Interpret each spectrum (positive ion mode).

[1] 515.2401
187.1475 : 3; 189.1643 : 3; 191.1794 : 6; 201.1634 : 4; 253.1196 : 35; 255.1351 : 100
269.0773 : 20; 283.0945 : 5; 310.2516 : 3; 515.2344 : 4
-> C30H36NaO6+; most likely C30H36O6 as [M+Na]+. No structure assigned. Retention time: 8.0 min.
Peak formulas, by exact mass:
283.0945 C15H16NaO4+
255.1351 C15H20NaO2+
253.1196 C15H18NaO2+
191.1794 C14H23+

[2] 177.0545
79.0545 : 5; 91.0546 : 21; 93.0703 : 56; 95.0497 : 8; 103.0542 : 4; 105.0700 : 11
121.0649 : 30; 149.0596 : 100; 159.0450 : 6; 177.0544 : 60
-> Composition C10H9O3+; not identified further. Likely class: Benzofurans. Retention time: 8.0 min.
Peak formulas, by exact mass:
177.0544 C10H9O3+ (precursor)
159.0450 C10H7O2+ (H2O lost)
149.0596 C9H9O2+ (CO lost)
121.0649 C8H9O+ (C2O2 lost)
105.0700 C8H9+ (C2O3 lost)
103.0542 C8H7+ (C2H2O3 lost)
95.0497 C6H7O+ (C4H2O2 lost)
93.0703 C7H9+ (C3O3 lost)
91.0546 C7H7+ (C3H2O3 lost)
79.0545 C6H7+ (C4H2O3 lost)

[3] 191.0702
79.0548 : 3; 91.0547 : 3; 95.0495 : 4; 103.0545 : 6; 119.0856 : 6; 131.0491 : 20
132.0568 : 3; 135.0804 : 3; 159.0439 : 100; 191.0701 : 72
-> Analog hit: Sinapyl alcohol | COc1cc(C=CCO)cc(OC)c1O | [M+H-H2O]+ | delta -2.0157 | -H2. That gives C11H11O3+. The scaffold is a hypothesis. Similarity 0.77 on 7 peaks. Retention time: 8.0 min.
Peak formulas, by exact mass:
191.0701 C11H11O3+ (precursor)
159.0439 C10H7O2+ (CH4O lost)
135.0804 C9H11O+ (C2O2 lost)
131.0491 C9H7O+ (C2H4O2 lost)
119.0856 C9H11+ (C2O3 lost)
103.0545 C8H7+ (C3H4O3 lost)
95.0495 C6H7O+ (C5H4O2 lost)
91.0547 C7H7+
79.0548 C6H7+

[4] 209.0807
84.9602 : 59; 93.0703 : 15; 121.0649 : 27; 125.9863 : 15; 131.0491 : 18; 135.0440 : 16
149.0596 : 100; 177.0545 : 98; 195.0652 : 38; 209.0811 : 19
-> Composition C11H13O4+; not identified further. Retention time: 8.0 min.
Peak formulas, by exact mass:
209.0811 C11H13O4+ (precursor)
195.0652 C10H11O4+ (CH2 lost)
177.0545 C10H9O3+ (CH4O lost)
149.0596 C9H9O2+ (C2H4O2 lost)
135.0440 C8H7O2+ (C3H6O2 lost)
131.0491 C9H7O+ (C2H6O3 lost)
121.0649 C8H9O+ (C3H4O3 lost)
93.0703 C7H9+

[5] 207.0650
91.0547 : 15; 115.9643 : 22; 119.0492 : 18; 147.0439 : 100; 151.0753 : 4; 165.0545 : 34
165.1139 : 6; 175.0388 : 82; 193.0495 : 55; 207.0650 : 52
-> Composition C11H11O4+; not identified further. Retention time: 8.1 min.
Peak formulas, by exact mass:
207.0650 C11H11O4+ (precursor)
193.0495 C10H9O4+ (CH2 lost)
175.0388 C10H7O3+ (CH4O lost)
165.0545 C9H9O3+ (C2H2O lost)
151.0753 C9H11O2+ (C2O2 lost)
147.0439 C9H7O2+ (C2H4O2 lost)
119.0492 C8H7O+ (C3H4O3 lost)
91.0547 C7H7+

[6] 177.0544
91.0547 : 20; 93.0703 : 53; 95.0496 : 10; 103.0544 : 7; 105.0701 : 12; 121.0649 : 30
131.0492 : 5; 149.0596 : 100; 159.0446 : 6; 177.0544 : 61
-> Composition C10H9O3+; not identified further. Retention time: 8.1 min.
Peak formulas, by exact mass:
177.0544 C10H9O3+ (precursor)
159.0446 C10H7O2+ (H2O lost)
149.0596 C9H9O2+ (CO lost)
131.0492 C9H7O+ (CH2O2 lost)
121.0649 C8H9O+ (C2O2 lost)
105.0701 C8H9+ (C2O3 lost)
103.0544 C8H7+ (C2H2O3 lost)
95.0496 C6H7O+ (C4H2O2 lost)
93.0703 C7H9+ (C3O3 lost)
91.0547 C7H7+ (C3H2O3 lost)

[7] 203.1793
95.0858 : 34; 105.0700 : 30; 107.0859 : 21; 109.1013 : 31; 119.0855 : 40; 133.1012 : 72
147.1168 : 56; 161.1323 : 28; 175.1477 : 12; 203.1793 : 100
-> Composition C15H23+; not identified further. Retention time: 8.1 min.
Peak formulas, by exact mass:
203.1793 C15H23+ (precursor)
175.1477 C13H19+ (C2H4 lost)
161.1323 C12H17+ (C3H6 lost)
147.1168 C11H15+ (C4H8 lost)
133.1012 C10H13+ (C5H10 lost)
119.0855 C9H11+ (C6H12 lost)
109.1013 C8H13+ (C7H10 lost)
107.0859 C8H11+ (C7H12 lost)
105.0700 C8H9+ (C7H14 lost)
95.0858 C7H11+

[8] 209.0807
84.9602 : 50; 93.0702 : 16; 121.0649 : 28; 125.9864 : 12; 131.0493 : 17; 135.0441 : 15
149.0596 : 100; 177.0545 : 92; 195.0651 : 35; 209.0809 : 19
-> Composition C11H13O4+; not identified further. Retention time: 8.2 min.
Peak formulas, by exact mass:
209.0809 C11H13O4+ (precursor)
195.0651 C10H11O4+ (CH2 lost)
177.0545 C10H9O3+ (CH4O lost)
149.0596 C9H9O2+ (C2H4O2 lost)
135.0441 C8H7O2+ (C3H6O2 lost)
131.0493 C9H7O+ (C2H6O3 lost)
121.0649 C8H9O+ (C3H4O3 lost)
93.0702 C7H9+

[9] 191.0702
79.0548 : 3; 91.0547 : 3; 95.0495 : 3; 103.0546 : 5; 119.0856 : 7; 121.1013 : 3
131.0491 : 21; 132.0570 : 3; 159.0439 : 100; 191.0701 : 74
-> Composition C11H11O3+; not identified further. Retention time: 8.2 min.
Peak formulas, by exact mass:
191.0701 C11H11O3+ (precursor)
159.0439 C10H7O2+ (CH4O lost)
131.0491 C9H7O+ (C2H4O2 lost)
119.0856 C9H11+ (C2O3 lost)
103.0546 C8H7+ (C3H4O3 lost)

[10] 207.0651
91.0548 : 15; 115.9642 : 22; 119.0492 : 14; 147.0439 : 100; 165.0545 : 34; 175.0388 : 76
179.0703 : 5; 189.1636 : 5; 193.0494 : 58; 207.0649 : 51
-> Composition C11H11O4+; not identified further. Retention time: 8.2 min.
Peak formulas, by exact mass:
207.0649 C11H11O4+ (precursor)
193.0494 C10H9O4+ (CH2 lost)
179.0703 C10H11O3+ (CO lost)
175.0388 C10H7O3+ (CH4O lost)
165.0545 C9H9O3+ (C2H2O lost)
147.0439 C9H7O2+ (C2H4O2 lost)
119.0492 C8H7O+ (C3H4O3 lost)
91.0548 C7H7+

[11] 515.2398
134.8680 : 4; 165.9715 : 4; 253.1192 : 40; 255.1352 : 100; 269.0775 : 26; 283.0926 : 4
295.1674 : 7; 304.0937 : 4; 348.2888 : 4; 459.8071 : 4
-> C30H36NaO6+; most likely C30H36O6 as [M+Na]+. No structure assigned. Retention time: 8.2 min.
Peak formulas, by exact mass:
295.1674 C18H24NaO2+
255.1352 C15H20NaO2+
253.1192 C15H18NaO2+

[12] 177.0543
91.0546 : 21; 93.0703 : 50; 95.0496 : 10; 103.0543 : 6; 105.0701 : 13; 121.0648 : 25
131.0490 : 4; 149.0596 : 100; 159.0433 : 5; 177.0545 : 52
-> Composition C10H9O3+; not identified further. Likely class: Benzofurans. Retention time: 8.3 min.
Peak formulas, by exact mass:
177.0545 C10H9O3+ (precursor)
159.0433 C10H7O2+ (H2O lost)
149.0596 C9H9O2+ (CO lost)
131.0490 C9H7O+ (CH2O2 lost)
121.0648 C8H9O+ (C2O2 lost)
105.0701 C8H9+ (C2O3 lost)
103.0543 C8H7+ (C2H2O3 lost)
95.0496 C6H7O+ (C4H2O2 lost)
93.0703 C7H9+ (C3O3 lost)
91.0546 C7H7+ (C3H2O3 lost)

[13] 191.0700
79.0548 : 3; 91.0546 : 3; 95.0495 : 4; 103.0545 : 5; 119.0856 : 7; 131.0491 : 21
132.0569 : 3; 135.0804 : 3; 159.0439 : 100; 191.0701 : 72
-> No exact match. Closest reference: Sinapyl alcohol, COc1cc(C=CCO)cc(OC)c1O ([M+H-H2O]+ 193.0859), shifted by -2.0157 (-H2). That gives C11H11O3+. The scaffold is a hypothesis. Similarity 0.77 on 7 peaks. Retention time: 8.3 min.
Peak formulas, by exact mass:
191.0701 C11H11O3+ (precursor)
159.0439 C10H7O2+ (CH4O lost)
135.0804 C9H11O+ (C2O2 lost)
131.0491 C9H7O+ (C2H4O2 lost)
119.0856 C9H11+ (C2O3 lost)
103.0545 C8H7+ (C3H4O3 lost)
95.0495 C6H7O+ (C5H4O2 lost)
91.0546 C7H7+
79.0548 C6H7+

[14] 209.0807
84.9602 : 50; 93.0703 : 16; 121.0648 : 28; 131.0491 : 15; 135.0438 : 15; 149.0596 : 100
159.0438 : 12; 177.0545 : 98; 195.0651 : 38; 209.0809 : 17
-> Composition C11H13O4+; not identified further. Retention time: 8.3 min.
Peak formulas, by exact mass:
209.0809 C11H13O4+ (precursor)
195.0651 C10H11O4+ (CH2 lost)
177.0545 C10H9O3+ (CH4O lost)
159.0438 C10H7O2+ (CH6O2 lost)
149.0596 C9H9O2+ (C2H4O2 lost)
135.0438 C8H7O2+ (C3H6O2 lost)
131.0491 C9H7O+ (C2H6O3 lost)
121.0648 C8H9O+ (C3H4O3 lost)
93.0703 C7H9+

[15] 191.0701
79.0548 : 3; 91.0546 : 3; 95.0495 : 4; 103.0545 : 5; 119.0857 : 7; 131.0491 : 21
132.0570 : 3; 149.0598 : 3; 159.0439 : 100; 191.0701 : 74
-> Composition C11H11O3+; not identified further. Retention time: 8.4 min.
Peak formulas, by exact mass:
191.0701 C11H11O3+ (precursor)
159.0439 C10H7O2+ (CH4O lost)
131.0491 C9H7O+ (C2H4O2 lost)
119.0857 C9H11+ (C2O3 lost)
103.0545 C8H7+ (C3H4O3 lost)

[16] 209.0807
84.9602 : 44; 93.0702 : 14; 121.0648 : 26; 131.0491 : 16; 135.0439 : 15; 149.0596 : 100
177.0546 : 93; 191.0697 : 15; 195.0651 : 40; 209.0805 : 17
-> Composition C11H13O4+; not identified further. Retention time: 8.4 min.
Peak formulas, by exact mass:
209.0805 C11H13O4+ (precursor)
195.0651 C10H11O4+ (CH2 lost)
191.0697 C11H11O3+ (H2O lost)
177.0546 C10H9O3+ (CH4O lost)
149.0596 C9H9O2+ (C2H4O2 lost)
135.0439 C8H7O2+ (C3H6O2 lost)
131.0491 C9H7O+ (C2H6O3 lost)
121.0648 C8H9O+ (C3H4O3 lost)
93.0702 C7H9+

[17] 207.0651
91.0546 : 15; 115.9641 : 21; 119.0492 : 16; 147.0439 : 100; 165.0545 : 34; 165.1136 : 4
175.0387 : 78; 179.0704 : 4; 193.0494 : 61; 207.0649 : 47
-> Composition C11H11O4+; not identified further. Retention time: 8.4 min.
Peak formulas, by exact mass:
207.0649 C11H11O4+ (precursor)
193.0494 C10H9O4+ (CH2 lost)
175.0387 C10H7O3+ (CH4O lost)
165.0545 C9H9O3+ (C2H2O lost)
147.0439 C9H7O2+ (C2H4O2 lost)
119.0492 C8H7O+ (C3H4O3 lost)
91.0546 C7H7+

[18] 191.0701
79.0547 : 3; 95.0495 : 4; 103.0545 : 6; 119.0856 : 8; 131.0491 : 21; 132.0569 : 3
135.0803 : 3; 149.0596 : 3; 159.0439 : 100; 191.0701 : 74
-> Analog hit: Sinapyl alcohol | COc1cc(C=CCO)cc(OC)c1O | [M+H-H2O]+ | delta -2.0157 | -H2. That gives C11H11O3+. The link is tentative. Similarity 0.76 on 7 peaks. Retention time: 8.5 min.
Peak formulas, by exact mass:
191.0701 C11H11O3+ (precursor)
159.0439 C10H7O2+ (CH4O lost)
149.0596 C9H9O2+ (C2H2O lost)
135.0803 C9H11O+ (C2O2 lost)
131.0491 C9H7O+ (C2H4O2 lost)
119.0856 C9H11+ (C2O3 lost)
103.0545 C8H7+ (C3H4O3 lost)
95.0495 C6H7O+ (C5H4O2 lost)
79.0547 C6H7+

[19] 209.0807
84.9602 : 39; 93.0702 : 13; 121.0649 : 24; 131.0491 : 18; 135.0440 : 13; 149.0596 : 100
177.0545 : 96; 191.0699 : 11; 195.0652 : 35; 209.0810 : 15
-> Composition C11H13O4+; not identified further. Retention time: 8.5 min.
Peak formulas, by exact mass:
209.0810 C11H13O4+ (precursor)
195.0652 C10H11O4+ (CH2 lost)
191.0699 C11H11O3+ (H2O lost)
177.0545 C10H9O3+ (CH4O lost)
149.0596 C9H9O2+ (C2H4O2 lost)
135.0440 C8H7O2+ (C3H6O2 lost)
131.0491 C9H7O+ (C2H6O3 lost)
121.0649 C8H9O+ (C3H4O3 lost)
93.0702 C7H9+

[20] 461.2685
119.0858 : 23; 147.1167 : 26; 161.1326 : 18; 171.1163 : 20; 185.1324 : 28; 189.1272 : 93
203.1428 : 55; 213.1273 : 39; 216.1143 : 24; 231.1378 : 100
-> Tentative composition C30H37O4+. Retention time: 8.5 min.
Peak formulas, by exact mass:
231.1378 C15H19O2+
216.1143 C14H16O2+•
213.1273 C15H17O+
203.1428 C14H19O+
189.1272 C13H17O+
185.1324 C14H17+
171.1163 C13H15+
161.1326 C12H17+
147.1167 C11H15+
119.0858 C9H11+

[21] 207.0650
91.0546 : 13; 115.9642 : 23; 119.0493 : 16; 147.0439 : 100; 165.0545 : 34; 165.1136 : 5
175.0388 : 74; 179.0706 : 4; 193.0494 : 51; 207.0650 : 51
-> Composition C11H11O4+; not identified further. Retention time: 8.5 min.
Peak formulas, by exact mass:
207.0650 C11H11O4+ (precursor)
193.0494 C10H9O4+ (CH2 lost)
175.0388 C10H7O3+ (CH4O lost)
165.0545 C9H9O3+ (C2H2O lost)
147.0439 C9H7O2+ (C2H4O2 lost)
119.0493 C8H7O+ (C3H4O3 lost)
91.0546 C7H7+

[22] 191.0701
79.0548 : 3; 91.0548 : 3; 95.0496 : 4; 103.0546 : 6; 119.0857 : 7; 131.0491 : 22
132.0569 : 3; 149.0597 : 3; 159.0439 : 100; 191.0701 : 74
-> Level 3: related to the [M+H-H2O]+ ion of Sinapyl alcohol, COc1cc(C=CCO)cc(OC)c1O, with -H2 (-2.0157 Da). Ion formula C11H11O3+. Treat the relationship as a lead only. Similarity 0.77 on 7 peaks. Retention time: 8.5 min.
Peak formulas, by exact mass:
191.0701 C11H11O3+ (precursor)
159.0439 C10H7O2+ (CH4O lost)
149.0597 C9H9O2+ (C2H2O lost)
131.0491 C9H7O+ (C2H4O2 lost)
119.0857 C9H11+ (C2O3 lost)
103.0546 C8H7+ (C3H4O3 lost)
95.0496 C6H7O+ (C5H4O2 lost)
91.0548 C7H7+
79.0548 C6H7+

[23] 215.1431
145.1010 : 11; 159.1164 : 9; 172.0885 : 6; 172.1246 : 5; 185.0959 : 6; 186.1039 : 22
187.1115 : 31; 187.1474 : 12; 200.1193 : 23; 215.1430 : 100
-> Composition C15H19O+; not identified further. Retention time: 8.5 min.
Peak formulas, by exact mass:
215.1430 C15H19O+ (precursor)
200.1193 C14H16O+•
187.1474 C14H19+ (CO lost)
187.1115 C13H15O+ (C2H4 lost)
186.1039 C13H14O+•
185.0959 C13H13O+ (C2H6 lost)
172.1246 C13H16+•
172.0885 C12H12O+•
159.1164 C12H15+ (C3H4O lost)
145.1010 C11H13+ (C4H6O lost)

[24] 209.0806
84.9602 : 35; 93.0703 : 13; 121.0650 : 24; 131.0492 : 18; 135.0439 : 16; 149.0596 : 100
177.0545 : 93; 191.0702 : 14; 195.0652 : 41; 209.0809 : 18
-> Composition C11H13O4+; not identified further. Retention time: 8.6 min.
Peak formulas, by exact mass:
209.0809 C11H13O4+ (precursor)
195.0652 C10H11O4+ (CH2 lost)
191.0702 C11H11O3+ (H2O lost)
177.0545 C10H9O3+ (CH4O lost)
149.0596 C9H9O2+ (C2H4O2 lost)
135.0439 C8H7O2+ (C3H6O2 lost)
131.0492 C9H7O+ (C2H6O3 lost)
121.0650 C8H9O+ (C3H4O3 lost)
93.0703 C7H9+

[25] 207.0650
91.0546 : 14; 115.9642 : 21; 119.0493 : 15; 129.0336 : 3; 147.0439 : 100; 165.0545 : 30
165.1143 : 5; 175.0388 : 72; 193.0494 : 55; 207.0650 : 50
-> Composition C11H11O4+; not identified further. Retention time: 8.6 min.
Peak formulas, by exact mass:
207.0650 C11H11O4+ (precursor)
193.0494 C10H9O4+ (CH2 lost)
175.0388 C10H7O3+ (CH4O lost)
165.0545 C9H9O3+ (C2H2O lost)
147.0439 C9H7O2+ (C2H4O2 lost)
119.0493 C8H7O+ (C3H4O3 lost)
91.0546 C7H7+

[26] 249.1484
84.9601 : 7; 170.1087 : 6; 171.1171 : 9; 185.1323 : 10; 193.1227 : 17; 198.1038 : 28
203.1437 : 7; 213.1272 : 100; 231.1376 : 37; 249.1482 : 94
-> Composition C15H21O3+; not identified further. Retention time: 8.6 min.
Peak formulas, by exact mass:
249.1482 C15H21O3+ (precursor)
231.1376 C15H19O2+ (H2O lost)
213.1272 C15H17O+ (2 H2O lost)
203.1437 C14H19O+ (CH2O2 lost)
198.1038 C14H14O+•
193.1227 C12H17O2+ (C3H4O lost)
185.1323 C14H17+ (CH2O2 + H2O lost)
171.1171 C13H15+ (C2H6O3 lost)

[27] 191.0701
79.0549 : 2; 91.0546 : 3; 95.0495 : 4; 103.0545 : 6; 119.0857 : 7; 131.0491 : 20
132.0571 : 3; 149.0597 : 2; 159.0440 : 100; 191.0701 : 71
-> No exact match. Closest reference: Sinapyl alcohol, COc1cc(C=CCO)cc(OC)c1O ([M+H-H2O]+ 193.0859), shifted by -2.0157 (-H2). That gives C11H11O3+. The link is tentative. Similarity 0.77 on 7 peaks. Retention time: 8.6 min.
Peak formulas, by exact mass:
191.0701 C11H11O3+ (precursor)
159.0440 C10H7O2+ (CH4O lost)
149.0597 C9H9O2+ (C2H2O lost)
131.0491 C9H7O+ (C2H4O2 lost)
119.0857 C9H11+ (C2O3 lost)
103.0545 C8H7+ (C3H4O3 lost)
95.0495 C6H7O+ (C5H4O2 lost)
91.0546 C7H7+
79.0549 C6H7+

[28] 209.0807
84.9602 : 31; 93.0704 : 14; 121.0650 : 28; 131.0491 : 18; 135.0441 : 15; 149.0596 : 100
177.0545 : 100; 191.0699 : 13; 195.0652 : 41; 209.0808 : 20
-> Composition C11H13O4+; not identified further. Retention time: 8.7 min.
Peak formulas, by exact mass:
209.0808 C11H13O4+ (precursor)
195.0652 C10H11O4+ (CH2 lost)
191.0699 C11H11O3+ (H2O lost)
177.0545 C10H9O3+ (CH4O lost)
149.0596 C9H9O2+ (C2H4O2 lost)
135.0441 C8H7O2+ (C3H6O2 lost)
131.0491 C9H7O+ (C2H6O3 lost)
121.0650 C8H9O+ (C3H4O3 lost)
93.0704 C7H9+

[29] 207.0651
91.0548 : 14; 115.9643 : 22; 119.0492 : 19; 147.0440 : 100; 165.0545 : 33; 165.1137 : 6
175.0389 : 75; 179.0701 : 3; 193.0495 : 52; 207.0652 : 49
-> Composition C11H11O4+; not identified further. Retention time: 8.7 min.
Peak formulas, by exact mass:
207.0652 C11H11O4+ (precursor)
193.0495 C10H9O4+ (CH2 lost)
175.0389 C10H7O3+ (CH4O lost)
165.0545 C9H9O3+ (C2H2O lost)
147.0440 C9H7O2+ (C2H4O2 lost)
119.0492 C8H7O+ (C3H4O3 lost)
91.0548 C7H7+

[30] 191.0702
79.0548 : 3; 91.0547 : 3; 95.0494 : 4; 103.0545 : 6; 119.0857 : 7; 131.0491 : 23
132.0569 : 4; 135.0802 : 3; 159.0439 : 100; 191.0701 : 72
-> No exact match. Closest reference: Sinapyl alcohol, COc1cc(C=CCO)cc(OC)c1O ([M+H-H2O]+ 193.0859), shifted by -2.0157 (-H2). Ion formula C11H11O3+. Treat the relationship as a lead only. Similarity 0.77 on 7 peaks. Retention time: 8.7 min.
Peak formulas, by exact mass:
191.0701 C11H11O3+ (precursor)
159.0439 C10H7O2+ (CH4O lost)
135.0802 C9H11O+ (C2O2 lost)
131.0491 C9H7O+ (C2H4O2 lost)
119.0857 C9H11+ (C2O3 lost)
103.0545 C8H7+ (C3H4O3 lost)
95.0494 C6H7O+ (C5H4O2 lost)
91.0547 C7H7+
79.0548 C6H7+

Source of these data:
Species: Stachytarpheta cayennensis
MS platform: Q Exactive
Extract: methanol-water (4:1)
Material: plant
Latitude and longitude as deposited: 21.62 N, 158.01 W
Method: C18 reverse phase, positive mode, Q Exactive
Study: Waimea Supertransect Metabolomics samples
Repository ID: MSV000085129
